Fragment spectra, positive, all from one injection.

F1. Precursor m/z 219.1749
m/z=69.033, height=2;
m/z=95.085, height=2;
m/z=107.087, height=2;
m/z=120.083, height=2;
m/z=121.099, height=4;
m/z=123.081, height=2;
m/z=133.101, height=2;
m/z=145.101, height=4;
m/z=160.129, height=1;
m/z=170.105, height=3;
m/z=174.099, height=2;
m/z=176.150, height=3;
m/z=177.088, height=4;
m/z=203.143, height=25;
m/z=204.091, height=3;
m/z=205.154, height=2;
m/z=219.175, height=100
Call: Composition C15H23O+; not identified further. Confidence 0.98. Elutes at 781 s.
Peak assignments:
- 69.033 = C4H5O+
- 95.085 = C7H11+
- 123.081 = C8H11O+
- 133.101 = C10H13+
- 145.101 = C11H13+
- 203.143 = C14H19O+
- 219.175 = C15H23O+ precursor

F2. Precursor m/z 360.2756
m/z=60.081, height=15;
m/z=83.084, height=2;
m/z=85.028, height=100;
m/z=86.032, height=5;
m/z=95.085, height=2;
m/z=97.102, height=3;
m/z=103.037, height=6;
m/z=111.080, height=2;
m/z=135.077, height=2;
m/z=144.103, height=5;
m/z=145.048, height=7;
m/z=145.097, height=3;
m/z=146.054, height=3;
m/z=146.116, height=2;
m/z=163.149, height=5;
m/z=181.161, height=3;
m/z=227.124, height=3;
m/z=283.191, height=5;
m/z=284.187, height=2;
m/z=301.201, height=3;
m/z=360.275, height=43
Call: Level 3: CAR 12:0;O | C19H37NO5 | [M+H]+. The places of the oxygens and of any double bond are not determined. Elutes at 808 s.
Peak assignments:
- 60.081 = C3H10N+
- 85.028 = C4H5O2+
- 163.149 = C12H19+
- 283.191 = C16H27O4+
- 360.275 = C19H38NO5+ precursor

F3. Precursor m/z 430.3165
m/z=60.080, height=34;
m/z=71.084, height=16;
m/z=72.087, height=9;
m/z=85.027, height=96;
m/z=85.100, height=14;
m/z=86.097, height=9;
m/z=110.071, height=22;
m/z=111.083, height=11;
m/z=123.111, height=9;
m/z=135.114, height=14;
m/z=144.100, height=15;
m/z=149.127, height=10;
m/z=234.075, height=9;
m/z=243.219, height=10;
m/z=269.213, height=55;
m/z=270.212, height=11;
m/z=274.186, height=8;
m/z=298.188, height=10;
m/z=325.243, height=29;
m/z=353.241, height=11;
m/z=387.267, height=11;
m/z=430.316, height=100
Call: acylcarnitine; CAR 16:1;O2; C23H43NO6; [M+H]+. Elutes at 823 s.
Peak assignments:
- 60.080 = C3H10N+
- 85.027 = C4H5O2+
- 86.097 = C5H12N+
- 430.316 = C23H44NO6+ precursor

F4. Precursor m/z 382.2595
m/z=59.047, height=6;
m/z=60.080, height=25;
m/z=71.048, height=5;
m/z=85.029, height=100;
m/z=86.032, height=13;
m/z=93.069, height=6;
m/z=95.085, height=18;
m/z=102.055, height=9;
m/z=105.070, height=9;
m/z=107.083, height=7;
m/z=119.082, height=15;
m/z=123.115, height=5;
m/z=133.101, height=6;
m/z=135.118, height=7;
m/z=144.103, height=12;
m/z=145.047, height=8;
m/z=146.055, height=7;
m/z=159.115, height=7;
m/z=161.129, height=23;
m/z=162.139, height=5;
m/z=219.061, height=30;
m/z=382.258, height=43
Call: Lipid: CAR 14:3;O (C21H35NO5, [M+H]+). Elutes at 784 s.
Peak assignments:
- 60.080 = C3H10N+
- 71.048 = C4H7O+
- 85.029 = C4H5O2+
- 93.069 = C7H9+
- 95.085 = C7H11+
- 102.055 = C4H8NO2+
- 105.070 = C8H9+
- 133.101 = C10H13+
- 135.118 = C10H15+
- 382.258 = C21H36NO5+ precursor

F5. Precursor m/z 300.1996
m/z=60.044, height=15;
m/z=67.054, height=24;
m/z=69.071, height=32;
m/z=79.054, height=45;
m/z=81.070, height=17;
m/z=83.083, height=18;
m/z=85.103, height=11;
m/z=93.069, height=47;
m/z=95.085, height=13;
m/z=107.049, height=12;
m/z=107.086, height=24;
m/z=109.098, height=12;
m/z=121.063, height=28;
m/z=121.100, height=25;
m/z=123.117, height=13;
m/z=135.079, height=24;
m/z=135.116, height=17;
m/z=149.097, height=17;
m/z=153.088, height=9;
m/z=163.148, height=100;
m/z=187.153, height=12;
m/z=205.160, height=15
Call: Composition C16H30NO2S+; not identified further. Confidence 0.93. Elutes at 820 s.
Peak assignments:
- 60.044 = C2H6NO+
- 67.054 = C5H7+
- 69.071 = C5H9+
- 79.054 = C6H7+
- 81.070 = C6H9+
- 93.069 = C7H9+
- 95.085 = C7H11+
- 107.049 = C7H7O+
- 107.086 = C8H11+
- 123.117 = C9H15+
- 135.116 = C10H15+
- 149.097 = C10H13O+
- 163.148 = C12H19+

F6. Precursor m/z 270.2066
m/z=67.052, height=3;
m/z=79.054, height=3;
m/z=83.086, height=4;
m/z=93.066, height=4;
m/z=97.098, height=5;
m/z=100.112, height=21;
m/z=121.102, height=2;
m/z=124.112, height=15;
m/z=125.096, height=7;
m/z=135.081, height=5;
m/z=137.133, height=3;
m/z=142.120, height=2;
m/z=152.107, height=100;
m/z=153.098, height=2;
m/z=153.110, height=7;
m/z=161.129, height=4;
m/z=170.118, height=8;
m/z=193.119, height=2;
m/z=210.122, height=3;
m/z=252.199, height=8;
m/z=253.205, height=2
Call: C15H28NO3+; most likely C15H27NO3 as [M+H]+. No structure assigned. Confidence 0.92. Elutes at 795 s.
Peak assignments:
- 83.086 = C6H11+
- 100.112 = C6H14N+
- 124.112 = C8H14N+
- 125.096 = C8H13O+
- 135.081 = C9H11O+
- 152.107 = C9H14NO+
- 170.118 = C9H16NO2+

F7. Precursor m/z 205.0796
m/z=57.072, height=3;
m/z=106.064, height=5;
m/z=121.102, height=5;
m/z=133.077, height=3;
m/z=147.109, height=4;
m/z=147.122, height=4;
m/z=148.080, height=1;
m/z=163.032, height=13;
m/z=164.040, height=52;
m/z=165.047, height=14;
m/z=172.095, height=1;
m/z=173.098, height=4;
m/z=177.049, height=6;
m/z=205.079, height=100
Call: Composition C11H13N2S+; not identified further. Confidence 0.99. Elutes at 818 s.
Candidates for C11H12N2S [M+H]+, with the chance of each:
- 0.14 6-methyl-2-prop-2-enylsulfanyl-1H-benzimidazole, C=CCSc1nc2ccc(C)cc2[nH]1
- 0.06 7-methyl-3,4-dihydro-2H-[1,3]thiazino[3,2-a]benzimidazole, Cc1ccc2nc3n(c2c1)CCCS3
- 0.80 other
Peak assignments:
- 106.064 = C7H8N+
- 163.032 = C8H7N2S+
- 164.040 = C8H8N2S+•
- 165.047 = C8H9N2S+
- 205.079 = C11H13N2S+ precursor

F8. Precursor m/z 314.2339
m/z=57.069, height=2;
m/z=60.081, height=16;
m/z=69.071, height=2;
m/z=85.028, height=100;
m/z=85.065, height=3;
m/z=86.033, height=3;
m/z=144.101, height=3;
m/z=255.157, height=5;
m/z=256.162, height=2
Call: [M+H]+ of CAR 10:1, C17H31NO4 (rule-based lipid annotation). Double-bond position and branching are not determined. Elutes at 796 s.
Peak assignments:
- 60.081 = C3H10N+
- 85.028 = C4H5O2+

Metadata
Acquired on: 6545 Q-TOF LC/MS
Preparation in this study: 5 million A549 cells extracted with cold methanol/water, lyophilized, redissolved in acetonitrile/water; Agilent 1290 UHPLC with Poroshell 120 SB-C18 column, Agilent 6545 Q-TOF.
This injection: run type: pooled QC
Project: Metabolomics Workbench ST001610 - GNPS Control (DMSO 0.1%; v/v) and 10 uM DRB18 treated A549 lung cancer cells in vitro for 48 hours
